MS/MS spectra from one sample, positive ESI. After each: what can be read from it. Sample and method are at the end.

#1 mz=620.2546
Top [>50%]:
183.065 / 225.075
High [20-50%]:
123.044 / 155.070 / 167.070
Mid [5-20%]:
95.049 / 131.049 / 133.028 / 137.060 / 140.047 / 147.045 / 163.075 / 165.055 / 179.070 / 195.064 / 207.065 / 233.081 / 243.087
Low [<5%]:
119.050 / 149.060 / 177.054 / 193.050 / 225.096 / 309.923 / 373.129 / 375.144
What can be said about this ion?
C27H42NO15+; most likely C27H38O15 as [M+NH4]+. No structure assigned. (p = 0.99). RT 2.4 min.
Structure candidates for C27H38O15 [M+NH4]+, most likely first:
  0.09 COc1cc(C(O)C(CO)Oc2c(OC)cc(C(O)C(O)CO)cc2OC)ccc1OC1OC(CO)C(O)C(O)C1O (in silico)
  0.05 COc1cc(C(OC2OC(CO)C(O)C(O)C2O)C(CO)Oc2c(OC)cc(C(O)C(O)CO)cc2OC)ccc1O (in silico)
  0.86 none of these
Fragment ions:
  95.049 C6H7O+
  123.044 C7H7O2+
  131.049 C9H7O+
  133.028 C8H5O2+
  137.060 C8H9O2+
  147.045 C9H7O2+
  149.060 C9H9O2+
  155.070 C8H11O3+
  163.075 C10H11O2+
  165.055 C9H9O3+
  167.070 C9H11O3+
  179.070 C10H11O3+
  183.065 C9H11O4+
  193.050 C10H9O4+
  195.064 C10H11O4+
  207.065 C11H11O4+
  225.075 C11H13O5+
  233.081 C13H13O4+
  243.087 C11H15O6+

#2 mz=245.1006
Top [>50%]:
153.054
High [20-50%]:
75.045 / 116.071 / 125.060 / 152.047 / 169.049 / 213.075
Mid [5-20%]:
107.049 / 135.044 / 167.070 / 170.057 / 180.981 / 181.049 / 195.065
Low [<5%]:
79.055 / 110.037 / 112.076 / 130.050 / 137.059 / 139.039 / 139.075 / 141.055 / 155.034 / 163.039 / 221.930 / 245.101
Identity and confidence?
C11H17O6+; most likely C11H16O6 as [M+H]+. No structure assigned. (p = 0.93). RT 1.0 min.
Fragment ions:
  75.045 C3H7O2+ (C8H10O4 lost)
  79.055 C6H7+ (C5H10O6 lost)
  107.049 C7H7O+ (C4H10O5 lost)
  125.060 C7H9O2+ (C4H8O4 lost)
  135.044 C8H7O2+ (C3H10O4 lost)
  152.047 C8H8O3+•
  153.054 C8H9O3+ (C3H8O3 lost)
  163.039 C9H7O3+ (C2H10O3 lost)
  167.070 C9H11O3+ (C2H6O3 lost)
  169.049 C8H9O4+ (C3H8O2 lost)
  170.057 C8H10O4+•
  181.049 C9H9O4+ (C2H8O2 lost)
  195.065 C10H11O4+ (CH6O2 lost)
  213.075 C10H13O5+ (CH4O lost)
  245.101 precursor

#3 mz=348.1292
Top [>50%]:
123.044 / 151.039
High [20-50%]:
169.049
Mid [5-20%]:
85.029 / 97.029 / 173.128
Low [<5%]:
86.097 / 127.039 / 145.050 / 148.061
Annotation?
C14H22NO9+; most likely C14H18O9 as [M+NH4]+. No structure assigned. Class: Organooxygen compounds. (p = 0.98). RT 1.0 min.
Structure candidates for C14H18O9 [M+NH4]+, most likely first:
  0.21 O=C(O)Cc1ccc(O)cc1OC1OC(CO)C(O)C(O)C1O
  0.04 Phenylacetic acid + 2O, O-Hex, O=C(O)Cc1cc(O)ccc1OC1OC(CO)C(O)C(O)C1O
  0.75 none of these
Fragment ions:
  85.029 C4H5O2+
  97.029 C5H5O2+
  123.044 C7H7O2+
  151.039 C8H7O3+ (C6H15NO6 lost)
  169.049 C8H9O4+ (C6H13NO5 lost)

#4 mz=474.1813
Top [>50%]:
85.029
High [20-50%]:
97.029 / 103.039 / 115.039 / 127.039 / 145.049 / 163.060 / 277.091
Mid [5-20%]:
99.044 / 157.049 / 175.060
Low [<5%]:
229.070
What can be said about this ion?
C17H32NO14+; most likely C17H28O14 as [M+NH4]+. No structure assigned. (p = 0.99). RT 1.0 min.
Fragment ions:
  85.029 C4H5O2+
  97.029 C5H5O2+
  99.044 C5H7O2+
  103.039 C4H7O3+
  115.039 C5H7O3+
  127.039 C6H7O3+
  145.049 C6H9O4+
  157.049 C7H9O4+
  163.060 C6H11O5+
  175.060 C7H11O5+
  229.070 C10H13O6+
  277.091 C11H17O8+ (C6H15NO6 lost)

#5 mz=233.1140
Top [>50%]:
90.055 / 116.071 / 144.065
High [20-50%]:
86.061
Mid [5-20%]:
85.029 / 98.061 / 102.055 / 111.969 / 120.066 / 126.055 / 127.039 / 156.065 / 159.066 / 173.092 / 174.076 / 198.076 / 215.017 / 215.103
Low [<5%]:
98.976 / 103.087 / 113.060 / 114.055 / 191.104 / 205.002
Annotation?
Composition C9H17N2O5+; not identified further. This ion alone may not settle the call. (p = 0.90). RT 0.9 min.
Fragment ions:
  85.029 C4H5O2+ (C5H12N2O3 lost)
  86.061 C4H8NO+ (C5H9NO4 lost)
  90.055 C3H8NO2+ (C6H9NO3 lost)
  98.061 C5H8NO+ (C4H9NO4 lost)
  102.055 C4H8NO2+ (C5H9NO3 lost)
  103.087 C4H11N2O+ (C5H6O4 lost)
  114.055 C5H8NO2+ (C4H9NO3 lost)
  116.071 C5H10NO2+ (C4H7NO3 lost)
  120.066 C4H10NO3+ (C5H7NO2 lost)
  126.055 C6H8NO2+ (C3H9NO3 lost)
  127.039 C6H7O3+ (C3H10N2O2 lost)
  144.065 C6H10NO3+ (C3H7NO2 lost)
  156.065 C7H10NO3+ (C2H7NO2 lost)
  159.066 C7H11O4+ (C2H6N2O lost)
  173.092 C7H13N2O3+ (C2H4O2 lost)
  174.076 C7H12NO4+ (C2H5NO lost)
  191.104 C7H15N2O4+ (C2H2O lost)
  198.076 C9H12NO4+ (H2O + NH3 lost)
  215.103 C9H15N2O4+ (H2O lost)

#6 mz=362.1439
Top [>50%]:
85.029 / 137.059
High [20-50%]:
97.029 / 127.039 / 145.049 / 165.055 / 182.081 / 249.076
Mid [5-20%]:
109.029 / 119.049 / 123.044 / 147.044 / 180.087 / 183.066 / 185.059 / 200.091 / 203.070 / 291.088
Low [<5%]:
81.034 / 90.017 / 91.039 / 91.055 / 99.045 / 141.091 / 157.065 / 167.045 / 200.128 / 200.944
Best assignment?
Composition C15H24NO9+; not identified further. (p = 1.00). RT 1.3 min.
Fragment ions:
  81.034 C5H5O+
  85.029 C4H5O2+
  91.039 C3H7O3+
  97.029 C5H5O2+
  109.029 C6H5O2+
  119.049 C8H7O+
  123.044 C7H7O2+
  127.039 C6H7O3+
  137.059 C8H9O2+
  145.049 C6H9O4+
  147.044 C9H7O2+
  157.065 C11H9O+
  165.055 C9H9O3+ (C6H15NO6 lost)
  180.087 C6H14NO5+ (C9H10O4 lost)
  182.081 C9H12NO3+ (C6H12O6 lost)
  183.066 C9H11O4+ (C6H13NO5 lost)
  200.091 C9H14NO4+ (C6H10O5 lost)
  203.070 C12H11O3+ (C3H13NO6 lost)
  249.076 C13H13O5+ (C2H11NO4 lost)

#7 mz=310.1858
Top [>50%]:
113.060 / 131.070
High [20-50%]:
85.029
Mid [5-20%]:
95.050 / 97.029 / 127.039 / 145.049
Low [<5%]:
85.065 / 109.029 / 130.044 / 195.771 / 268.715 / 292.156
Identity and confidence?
Formula only (level 4): C13H24O7, [M+NH4]+. RT 1.4 min.
Fragment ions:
  85.029 C4H5O2+
  95.050 C6H7O+
  97.029 C5H5O2+
  109.029 C6H5O2+
  113.060 C6H9O2+ (C7H19NO5 lost)
  127.039 C6H7O3+ (C7H21NO4 lost)
  131.070 C6H11O3+ (C7H17NO4 lost)
  145.049 C6H9O4+ (C7H19NO3 lost)

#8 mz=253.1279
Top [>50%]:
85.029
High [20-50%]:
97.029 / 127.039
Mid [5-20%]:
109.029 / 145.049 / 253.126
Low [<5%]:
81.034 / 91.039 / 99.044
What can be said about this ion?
C10H21O7+; most likely C10H20O7 as [M+H]+. No structure assigned. (p = 0.95). RT 0.9 min.
Fragment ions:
  81.034 C5H5O+ (C5H16O6 lost)
  85.029 C4H5O2+ (C6H16O5 lost)
  97.029 C5H5O2+ (C5H16O5 lost)
  99.044 C5H7O2+ (C5H14O5 lost)
  109.029 C6H5O2+ (C4H16O5 lost)
  127.039 C6H7O3+ (C4H14O4 lost)
  253.126 precursor

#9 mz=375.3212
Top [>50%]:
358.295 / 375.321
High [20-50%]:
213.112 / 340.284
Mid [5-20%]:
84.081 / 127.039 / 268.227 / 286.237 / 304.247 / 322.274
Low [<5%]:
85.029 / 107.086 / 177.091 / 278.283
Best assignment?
Composition C20H43N2O4+; not identified further. (p = 0.98). RT 2.7 min.
Fragment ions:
  84.081 C5H10N+
  107.086 C8H11+
  127.039 C6H7O3+
  278.283 C19H36N+ (CH7NO4 lost)
  286.237 C16H32NO3+ (C4H11NO lost)
  304.247 C16H34NO4+ (C4H9N lost)
  322.274 C20H36NO2+ (2 H2O + NH3 lost)
  340.284 C20H38NO3+ (H2O + NH3 lost)
  358.295 C20H40NO4+ (NH3 lost)
  375.321 precursor

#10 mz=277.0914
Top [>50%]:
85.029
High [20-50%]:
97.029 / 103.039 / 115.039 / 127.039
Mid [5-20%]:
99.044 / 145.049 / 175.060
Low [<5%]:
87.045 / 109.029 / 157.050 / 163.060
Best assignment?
Ion formula probably C11H17O8+. (p = 0.66) May be an in-source fragment of scan 4. RT 1.0 min.
Fragment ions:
  85.029 C4H5O2+ (C7H12O6 lost)
  87.045 C4H7O2+ (C7H10O6 lost)
  97.029 C5H5O2+ (C6H12O6 lost)
  99.044 C5H7O2+ (C6H10O6 lost)
  103.039 C4H7O3+ (C7H10O5 lost)
  109.029 C6H5O2+ (C5H12O6 lost)
  115.039 C5H7O3+ (C6H10O5 lost)
  127.039 C6H7O3+ (C5H10O5 lost)
  145.049 C6H9O4+ (C5H8O4 lost)
  175.060 C7H11O5+ (C4H6O3 lost)

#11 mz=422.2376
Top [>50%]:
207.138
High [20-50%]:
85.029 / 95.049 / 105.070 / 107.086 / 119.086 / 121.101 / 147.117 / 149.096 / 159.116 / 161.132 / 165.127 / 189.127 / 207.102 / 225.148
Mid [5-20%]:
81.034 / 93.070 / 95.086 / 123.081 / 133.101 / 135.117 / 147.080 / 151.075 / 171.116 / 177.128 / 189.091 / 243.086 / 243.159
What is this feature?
C19H36NO9+; most likely C19H32O9 as [M+NH4]+. No structure assigned. (p = 0.96). RT 2.6 min.
Fragment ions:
  81.034 C5H5O+
  85.029 C4H5O2+
  93.070 C7H9+
  95.049 C6H7O+
  95.086 C7H11+
  105.070 C8H9+
  107.086 C8H11+
  119.086 C9H11+
  121.101 C9H13+
  123.081 C8H11O+
  133.101 C10H13+
  135.117 C10H15+
  147.080 C10H11O+
  147.117 C11H15+
  149.096 C10H13O+
  151.075 C9H11O2+
  161.132 C12H17+
  165.127 C11H17O+
  171.116 C13H15+
  177.128 C12H17O+
  189.091 C12H13O2+
  189.127 C13H17O+
  207.102 C12H15O3+
  207.138 C13H19O2+
  225.148 C13H21O3+ (C6H15NO6 lost)
  243.159 C13H23O4+ (C6H13NO5 lost)

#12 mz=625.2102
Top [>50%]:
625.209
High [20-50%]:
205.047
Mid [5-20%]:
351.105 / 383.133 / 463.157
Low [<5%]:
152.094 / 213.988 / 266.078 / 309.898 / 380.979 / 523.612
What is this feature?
C27H38NaO15+; most likely C27H38O15 as [M+Na]+. No structure assigned. (p = 0.94). RT 2.6 min.
Structure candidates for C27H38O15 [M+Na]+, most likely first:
  0.20 COc1cc(C(O)C(CO)Oc2c(OC)cc(C(O)C(O)CO)cc2OC)ccc1OC1OC(CO)C(O)C(O)C1O (in silico)
  0.80 none of these
Fragment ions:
  205.047 C9H10NaO4+
  266.078 C13H14O6+•
  351.105 C15H20NaO8+
  463.157 C21H28NaO10+ (C6H10O5 lost)
  625.209 precursor

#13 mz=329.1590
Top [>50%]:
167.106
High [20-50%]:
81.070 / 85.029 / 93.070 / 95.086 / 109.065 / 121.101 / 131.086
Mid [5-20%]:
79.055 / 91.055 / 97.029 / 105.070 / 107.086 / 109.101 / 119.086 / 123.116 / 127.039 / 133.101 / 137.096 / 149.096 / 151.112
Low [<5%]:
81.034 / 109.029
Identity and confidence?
Composition C16H25O7+; not identified further. (p = 1.00). RT 1.2 min.
Fragment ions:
  79.055 C6H7+
  81.034 C5H5O+
  81.070 C6H9+
  85.029 C4H5O2+
  91.055 C7H7+
  93.070 C7H9+
  95.086 C7H11+
  97.029 C5H5O2+
  105.070 C8H9+
  107.086 C8H11+
  109.065 C7H9O+
  109.101 C8H13+
  119.086 C9H11+
  121.101 C9H13+
  123.116 C9H15+
  127.039 C6H7O3+
  131.086 C10H11+ (C6H14O7 lost)
  133.101 C10H13+ (C6H12O7 lost)
  137.096 C9H13O+ (C7H12O6 lost)
  149.096 C10H13O+ (C6H12O6 lost)
  151.112 C10H15O+ (C6H10O6 lost)
  167.106 C10H15O2+ (C6H10O5 lost)

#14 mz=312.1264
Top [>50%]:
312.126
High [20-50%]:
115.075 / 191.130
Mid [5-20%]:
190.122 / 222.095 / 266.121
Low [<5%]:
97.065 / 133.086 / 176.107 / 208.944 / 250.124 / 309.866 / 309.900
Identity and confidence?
Formula C15H21NO4S ([M+H]+), rings plus double bonds: 6. No structure assigned. RT 2.3 min.
Fragment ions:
  97.065 C6H9O+
  115.075 C6H11O2+ (C9H11NO2S lost)
  176.107 C11H14NO+ (C4H8O3S lost)
  190.122 C12H16NO+ (C3H6O3S lost)
  191.130 C12H17NO+•
  222.095 C12H16NOS+ (C3H6O3 lost)
  266.121 C14H20NO2S+ (CH2O2 lost)
  312.126 precursor

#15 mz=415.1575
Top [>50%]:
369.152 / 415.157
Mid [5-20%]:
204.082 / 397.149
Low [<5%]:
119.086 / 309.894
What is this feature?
Formula C22H24FN2O3P ([M+H]+), rings plus double bonds: 12. No structure assigned. RT 2.6 min.

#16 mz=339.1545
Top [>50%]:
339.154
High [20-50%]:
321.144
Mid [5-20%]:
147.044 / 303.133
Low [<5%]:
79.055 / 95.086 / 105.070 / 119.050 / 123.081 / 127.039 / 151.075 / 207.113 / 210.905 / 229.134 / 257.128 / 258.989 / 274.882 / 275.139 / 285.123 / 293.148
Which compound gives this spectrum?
C16H23N2O6+; most likely C16H22N2O6 as [M+H]+. No structure assigned. (p = 0.70). RT 1.3 min.
Fragment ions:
  147.044 C9H7O2+ (C7H16N2O4 lost)
  207.113 C11H15N2O2+ (C5H8O4 lost)
  257.128 C15H17N2O2+ (CH6O4 lost)
  275.139 C15H19N2O3+ (CH2O2 + H2O lost)
  285.123 C16H17N2O3+ (3 H2O lost)
  303.133 C16H19N2O4+ (2 H2O lost)
  321.144 C16H21N2O5+ (H2O lost)
  339.154 precursor

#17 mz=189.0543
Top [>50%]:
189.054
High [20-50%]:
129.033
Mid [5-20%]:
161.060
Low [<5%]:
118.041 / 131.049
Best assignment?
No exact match. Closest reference: Sinapyl alcohol, COc1cc(C=CCO)cc(OC)c1O ([M+H-H2O]+ 193.0859), shifted by -4.0313 (-H4). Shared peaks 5, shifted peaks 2. That gives C11H9O3+. The formula is firmer than the structure. RT 2.5 min.
Fragment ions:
  129.033 C9H5O+ (C2H4O2 lost)
  131.049 C9H7O+ (C2H2O2 lost)
  161.060 C10H9O2+ (CO lost)
  189.054 precursor

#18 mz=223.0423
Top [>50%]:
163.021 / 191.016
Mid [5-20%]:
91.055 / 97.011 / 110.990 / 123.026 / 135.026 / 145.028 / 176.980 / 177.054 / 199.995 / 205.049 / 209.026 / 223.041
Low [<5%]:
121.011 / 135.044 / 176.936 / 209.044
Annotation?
Composition C11H11O3S+; not identified further. (p = 1.00). RT 1.9 min.
Fragment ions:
  91.055 C7H7+ (C4H4O3S lost)
  97.011 C5H5S+ (C6H6O3 lost)
  110.990 C5H3OS+ (C6H8O2 lost)
  121.011 C7H5S+ (C4H6O3 lost)
  123.026 C7H7S+ (C4H4O3 lost)
  135.026 C8H7S+ (C3H4O3 lost)
  145.028 C9H5O2+ (C2H6OS lost)
  163.021 C9H7OS+ (C2H4O2 lost)
  177.054 C10H9O3+ (CH2S lost)
  191.016 C10H7O2S+ (CH4O lost)
  209.026 C10H9O3S+ (CH2 lost)
  223.041 precursor

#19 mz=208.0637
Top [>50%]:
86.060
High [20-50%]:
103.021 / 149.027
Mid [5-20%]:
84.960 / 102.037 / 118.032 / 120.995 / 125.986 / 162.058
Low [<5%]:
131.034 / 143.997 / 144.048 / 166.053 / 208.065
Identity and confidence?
C7H14NO4S+; most likely C7H13NO4S as [M+H]+. No structure assigned. Class: Carboxylic acids and derivatives. (p = 0.99). RT 1.0 min.
Structure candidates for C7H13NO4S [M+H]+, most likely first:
  0.17 CC(=O)NCCSCC(O)C(=O)O (in silico)
  0.04 S-(2-Hydroxyethyl)-N-acetyl-cysteine, CC(=O)NC(CSCCO)C(=O)O
  0.79 none of these
Fragment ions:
  86.060 C4H8NO+ (C3H6O3S lost)
  102.037 C4H8NS+ (C3H6O4 lost)
  103.021 C4H7OS+ (C3H7NO3 lost)
  118.032 C4H8NOS+ (C3H6O3 lost)
  120.995 C3H5O3S+ (C4H9NO lost)
  125.986 CH4NO4S+ (C6H10 lost)
  149.027 C5H9O3S+ (C2H5NO lost)
  162.058 C6H12NO2S+ (CH2O2 lost)
  166.053 C5H12NO3S+ (C2H2O lost)
  208.065 precursor

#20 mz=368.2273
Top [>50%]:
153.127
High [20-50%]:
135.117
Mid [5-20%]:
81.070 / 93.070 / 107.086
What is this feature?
C16H34NO8+; most likely C16H30O8 as [M+NH4]+. No structure assigned. (p = 0.95). RT 2.8 min.
Fragment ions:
  81.070 C6H9+
  93.070 C7H9+
  107.086 C8H11+
  135.117 C10H15+
  153.127 C10H17O+

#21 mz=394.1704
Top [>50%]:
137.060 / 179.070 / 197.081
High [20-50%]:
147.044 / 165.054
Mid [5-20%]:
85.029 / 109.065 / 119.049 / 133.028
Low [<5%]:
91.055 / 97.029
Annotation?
C16H28NO10+; most likely C16H24O10 as [M+NH4]+. No structure assigned. (p = 0.99). RT 0.9 min.
Structure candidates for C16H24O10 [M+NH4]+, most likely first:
  0.06 Guaiacylglycerol 2-glucoside, COc1cc(C(O)C(CO)OC2OC(CO)C(O)C(O)C2O)ccc1O
  0.06 COc1cc(C(O)C(O)CO)ccc1OC1OC(CO)C(O)C(O)C1O
  0.88 none of these
Fragment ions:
  85.029 C4H5O2+
  91.055 C7H7+
  109.065 C7H9O+
  119.049 C8H7O+
  133.028 C8H5O2+
  137.060 C8H9O2+
  147.044 C9H7O2+
  165.054 C9H9O3+
  179.070 C10H11O3+
  197.081 C10H13O4+ (C6H15NO6 lost)

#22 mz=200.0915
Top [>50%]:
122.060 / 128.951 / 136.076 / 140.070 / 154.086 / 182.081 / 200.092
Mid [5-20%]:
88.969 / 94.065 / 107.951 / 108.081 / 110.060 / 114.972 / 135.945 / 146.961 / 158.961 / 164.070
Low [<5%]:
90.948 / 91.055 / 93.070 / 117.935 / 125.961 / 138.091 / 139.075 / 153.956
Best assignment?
Composition C9H14NO4+; not identified further. (p = 0.99). RT 1.4 min.
Fragment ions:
  94.065 C6H8N+ (C3H6O4 lost)
  108.081 C7H10N+ (C2H4O4 lost)
  110.060 C6H8NO+ (C3H6O3 lost)
  122.060 C7H8NO+ (C2H6O3 lost)
  136.076 C8H10NO+ (CH2O2 + H2O lost)
  139.075 C8H11O2+ (CH3NO2 lost)
  140.070 C7H10NO2+ (C2H4O2 lost)
  154.086 C8H12NO2+ (CH2O2 lost)
  164.070 C9H10NO2+ (2 H2O lost)
  182.081 C9H12NO3+ (H2O lost)
  200.092 precursor

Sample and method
Source: Stachytarpheta cayennensis
Instrument: Q Exactive
Material: plant
Latitude and longitude as deposited: 21.59 N, 157.96 W
Method: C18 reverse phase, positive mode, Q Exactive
Extract: methanol-water (4:1)
Data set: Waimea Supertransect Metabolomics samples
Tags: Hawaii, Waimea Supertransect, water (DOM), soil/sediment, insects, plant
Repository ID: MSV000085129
